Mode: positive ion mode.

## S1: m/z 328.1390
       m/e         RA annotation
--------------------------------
    69.033         65   C4H5O+
    85.029         88  C4H5O2+
    85.065         86   C5H9O+
   137.060         87  C8H9O2+
   149.059         87  C9H9O2+
   150.055        170 C8H8NO2+
   151.059         88
   166.086        999 C9H12NO2+
   178.086        144 C10H12NO2+
   179.089        162
   238.071         65 C11H12NO5+ loss of C4H10O2
The ion is C15H22NO7+. Confidence 0.93. Observed at 83 s.
Possible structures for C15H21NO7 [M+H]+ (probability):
  OCC1OC(Oc2cc3c(cc2O)CCNC3)C(O)C(O)C1O (in silico) (0.07)
  OCC1OC(Oc2cc(O)cc3c2CNCC3)C(O)C(O)C1O (0.06)
  something else (0.87)

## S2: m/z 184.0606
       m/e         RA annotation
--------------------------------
    53.038         52    C4H5+
    65.038         21
    67.054         56    C5H7+
    69.033         22
    72.937         37
    82.065         36
    90.948         21
    95.049         21
   109.028        214 C6H5O2+ loss of C2H5NO2
   110.060        118 C6H8NO+ loss of C2H2O3
   111.068         25
   113.963         23
   138.055        999 C7H8NO2+ loss of CH2O2
The ion is C8H10NO4+. Confidence 1.00. Observed at 84 s.
Possible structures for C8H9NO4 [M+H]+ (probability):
  2-(4-methyl-2,6-dioxo-3H-pyridin-1-yl)acetic acid, CC1=CC(=O)N(CC(=O)O)C(=O)C1 (0.14)
  something else (0.86)

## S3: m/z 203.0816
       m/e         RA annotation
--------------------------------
    55.934        131
    71.929         22
    72.937         35
    81.070         31
    86.096        170
    89.939         33
    90.948         36
    91.054         25
   105.070         27
   107.950         45
   130.065        999 C9H8N+ loss of C2H3NO2
   130.966         41
   131.060         26
   137.125         22
   157.076        910 C10H9N2+ loss of CH2O2
   185.073         24
   203.083         46 C11H11N2O2+ precursor
The ion is C11H11N2O2+. Confidence 1.00. Observed at 84 s.
Possible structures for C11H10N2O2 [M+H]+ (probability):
  Imino-tryptophan, N=C(Cc1c[nH]c2ccccc12)C(=O)O (0.11)
  something else (0.89)

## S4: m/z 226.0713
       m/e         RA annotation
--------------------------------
    60.044        387  C2H6NO+
    65.038        300    C5H5+
    67.054         56    C5H7+
    91.054         30
    93.033         74   C6H5O+
   109.028         27
   110.060         32
   121.028        638  C7H5O2+
   124.039         22
   134.097         26
   138.055        703 C7H8NO2+ loss of C3H4O3
   140.070         22
   167.034        999 C8H7O4+ loss of C2H5NO
C10H12NO5+; most likely C10H11NO5 as [M+H]+. No structure assigned. Confidence 0.93. Observed at 86 s.

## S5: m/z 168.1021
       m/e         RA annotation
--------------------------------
    65.038         43    C5H5+
    80.945         23
    91.054        999 C7H7+ benzyl/tropylium
    95.049         80 C6H7O+ loss of C3H7NO
    98.955         45
   112.971         25
   116.966         76
   119.049        284 C8H7O+ loss of CH7NO
   130.982         69
   136.052         52
   137.060         22 C8H9O2+ loss of CH5N
   151.075        122 C9H11O2+ loss of NH3
[M+H]+, C9H13NO2, COc1cc(CCN)ccc1O, 3-methoxytyramine [level 2]. Observed at 86 s.

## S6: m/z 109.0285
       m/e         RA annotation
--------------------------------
    51.023         52 C4H3+ loss of C2H2O2
    53.038        791 C4H5+ loss of C2O2
    55.054         61
    59.942         22
    65.038         35
    67.054        140
    67.935         37
    70.942        106
    72.937         36
    79.054         61
    81.033        999 C5H5O+ loss of CO
    81.070         40
    88.952         81
   109.028         54 C6H5O2+ precursor
The ion is C6H5O2+. Confidence 1.00. Observed at 93 s.
Possible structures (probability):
  5-Hydroxymethyl-2-furancarboxaldehyde, O=Cc1ccc(CO)o1 as [M+H-H2O]+ (0.21)
  1,4-benzoquinone, O=C1C=CC(=O)C=C1 as [M+H]+ (0.04)
  something else (0.75)

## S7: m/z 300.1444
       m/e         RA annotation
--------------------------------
    57.033        116   C3H5O+
    73.028         31
    75.044        275  C3H7O2+
    85.028         21
    91.054         67    C7H7+
   119.049         52   C8H7O+
   121.065         22
   137.060        999  C8H9O2+
The ion is C14H22NO6+. Confidence 1.00. Observed at 95 s.

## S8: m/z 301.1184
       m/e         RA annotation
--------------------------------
    57.033        165   C3H5O+
    60.053         42
    73.029         52  C3H5O2+
    75.044        414  C3H7O2+
    76.047        103
    91.054         81    C7H7+
    92.058         58
   119.049         81   C8H7O+
   120.052         81
   137.060        935  C8H9O2+
   138.063        999
   255.065         66 C15H11O4+ loss of CH6N2
   256.096         70 C15H14NO3+ loss of CH3NO
   266.080         77 C16H12NO3+ loss of H2O + NH3
Ion formula probably C16H17N2O4+. Confidence 0.71. Observed at 97 s.

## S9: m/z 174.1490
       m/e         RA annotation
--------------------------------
    58.065        999   C3H8N+
    59.073        581
    60.081        275  C3H10N+
    69.070         33
    73.028         37
    73.064         23
   174.149        102 C9H20NO2+ precursor
The ion is C9H20NO2+. Likely class: Carboxylic acids and derivatives. Confidence 1.00. Observed at 97 s.

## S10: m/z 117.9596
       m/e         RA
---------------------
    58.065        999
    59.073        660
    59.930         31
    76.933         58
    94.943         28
Unknown. Observed at 102 s.

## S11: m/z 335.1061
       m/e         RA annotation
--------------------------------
    81.070         23
   109.066         24
   122.060         50  C7H8NO+
   123.026         82   C7H7S+
   123.068         24
   135.044         21
   150.055        999 C8H8NO2+
   151.021        413  C8H7OS+
   151.063        238 C8H9NO2+•
   169.032        330 C8H9O2S+
Ion formula probably C16H19N2O4S+. Confidence 0.79. Observed at 121 s.

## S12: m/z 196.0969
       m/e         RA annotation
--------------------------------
    53.038         36
    55.018        530   C3H3O+
    55.054         74    C4H7+
    65.038         90    C5H5+
    67.054        224    C5H7+
    77.038        131    C6H5+
    79.054        641    C6H7+
    80.049         59   C5H6N+
    83.049        243   C5H7O+
    93.057         46
    94.065        999   C6H8N+
    95.049        550   C6H7O+
   104.049        102 C7H6N+ loss of C3H8O3
   111.044        287 C6H7O2+ loss of C4H7NO
   122.060         84 C7H8NO+ loss of C3H6O2
   123.044         65 C7H7O2+ loss of C3H7NO
   130.982         46
   132.044         53 C8H6NO+ loss of C2H8O2
C10H14NO3+; most likely C10H13NO3 as [M+H]+. No structure assigned. Confidence 0.92. Observed at 124 s.

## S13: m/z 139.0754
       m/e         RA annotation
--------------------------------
    55.018         29
    55.054        292 C4H7+ loss of C4H4O2
    55.934        689
    56.935        339
    56.942         92
    56.965        207
    57.935        166
    65.038        999 C5H5+ loss of C3H6O2
    68.997         28
    70.065         28
    72.937        199
    79.949         90
    83.049        301 C5H7O+ loss of C3H4O
    90.947         76
    93.033         62 C6H5O+ loss of C2H6O
    97.959        113
   111.044        358 C6H7O2+ loss of C2H4
   115.970        234
C8H11O2+; most likely C8H10O2 as [M+H]+. No structure assigned. Confidence 0.92. Observed at 125 s.
Possible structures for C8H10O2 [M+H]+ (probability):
  4-Ethoxyphenol, CCOc1ccc(O)cc1 (0.25)
  2-ethoxyphenol, CCOc1ccccc1O (0.05)
  something else (0.70)

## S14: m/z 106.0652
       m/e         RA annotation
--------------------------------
    64.927         55
    67.041         64
    70.065         56
    79.054        999 C6H7+ loss of HCN
    95.049        344
   106.065        348 C7H8N+ precursor
The ion is C7H8N+. Confidence 0.98. Observed at 126 s.

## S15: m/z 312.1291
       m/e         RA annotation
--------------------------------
    64.927         45
    67.069         49
    69.033        438   C4H5O+
    71.049         72   C4H7O+
    73.028         50  C3H5O2+
    81.033        255   C5H5O+
    85.028        999  C4H5O2+
    87.007        483  C3H3O3+
    97.028        335  C5H5O2+
    99.044         84  C5H7O2+
   105.018        337  C3H5O4+
   109.028        271  C6H5O2+
   127.039        330  C6H7O3+
   137.060         61  C8H9O2+
   159.029        112  C6H7O5+
   172.177         48
   225.236         48
The ion is C11H22NO9+. Confidence 1.00. Observed at 128 s.

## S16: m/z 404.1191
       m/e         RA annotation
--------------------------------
    71.012         32
    73.028         34
    85.028         67  C4H5O2+
   113.023         43  C5H5O3+
   136.039        999 C7H6NO2+
   141.018         95  C6H5O4+
   154.050        475 C7H8NO3+
   210.077         29
   228.087        423
   228.111         24
C16H22NO11+; most likely C16H21NO11 as [M+H]+. No structure assigned. Confidence 0.99. Observed at 130 s.

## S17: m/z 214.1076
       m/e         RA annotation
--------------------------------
    55.934         93
    61.028         89  C2H5O2+
    80.049        999   C5H6N+
    82.065         53   C5H8N+
    84.044        571  C4H6NO+
    94.065        533   C6H8N+
    96.081        554  C6H10N+
   108.044         42  C6H6NO+
   122.060         75 C7H8NO+ loss of C3H8O3
   124.076        873 C7H10NO+ loss of C3H6O3
   126.055        121 C6H8NO2+ loss of C4H8O2
   140.071         46 C7H10NO2+ loss of C3H6O2
   142.086        233 C7H12NO2+ loss of C3H4O2
   152.107         45 C9H14NO+ loss of CH2O3
   154.086        174 C8H12NO2+ loss of C2H4O2
   170.118         50 C9H16NO2+ loss of CO2
   172.097        178 C8H14NO3+ loss of C2H2O
   196.097         56 C10H14NO3+ loss of H2O
C10H16NO4+; most likely C10H15NO4 as [M+H]+. No structure assigned. Confidence 0.73. Observed at 130 s.

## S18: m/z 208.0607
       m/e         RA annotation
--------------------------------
    58.065         70
    61.029         48  C2H5O2+
    83.904         53
   104.049         85   C7H6N+
   106.065         89   C7H8N+
   120.044        320 C7H6NO+ loss of C3H4O3
   132.044        469 C8H6NO+ loss of C2H4O3
   134.060        150 C8H8NO+ loss of C2H2O3
   148.039        165 C8H6NO2+ loss of C2H4O2
   150.055        486 C8H8NO2+ loss of C2H2O2
   152.071        999 C8H10NO2+ loss of C2O2
   162.055        512 C9H8NO2+ loss of CH2O2
The ion is C10H10NO4+. Confidence 1.00. Observed at 131 s.

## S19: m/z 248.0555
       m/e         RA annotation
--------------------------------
    86.060         71
    91.054         38
   103.054        119    C8H7+
   107.049         33
   118.065         88   C8H8N+
   131.049         35
   146.060        999  C9H8NO+
   164.070         28
   174.055        486 C10H8NO2+ loss of C2H2O3
   202.050        625 C11H8NO3+ loss of CH2O2
   230.096         29
The ion is C12H10NO5+. Confidence 1.00. Observed at 131 s.

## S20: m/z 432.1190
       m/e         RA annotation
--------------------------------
    65.959         25
    79.934         27
   137.059        137  C8H9O2+
   176.034        999 C9H6NO3+
   239.081         49 C14H11N2O2+
   255.079         40
   256.084         53
   265.744         32
   270.113        276
   368.104         47
   386.114         36
Ion C23H18N3O6+; neutral C23H17N3O6, RDBE 17; structure open. Observed at 136 s.

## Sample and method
Sample origin: Piper
Acquired on: Orbitrap ID-X
Preparation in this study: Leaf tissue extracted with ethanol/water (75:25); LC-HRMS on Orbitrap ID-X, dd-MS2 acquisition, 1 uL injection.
Sample: material: leaf; method: LC-HRMS Orbitrap ID-X, dd-MS2, 1 uL injection; extract: ethanol/water 75:25
Data set: Piper Plants LC-HRMS Screening
Keywords: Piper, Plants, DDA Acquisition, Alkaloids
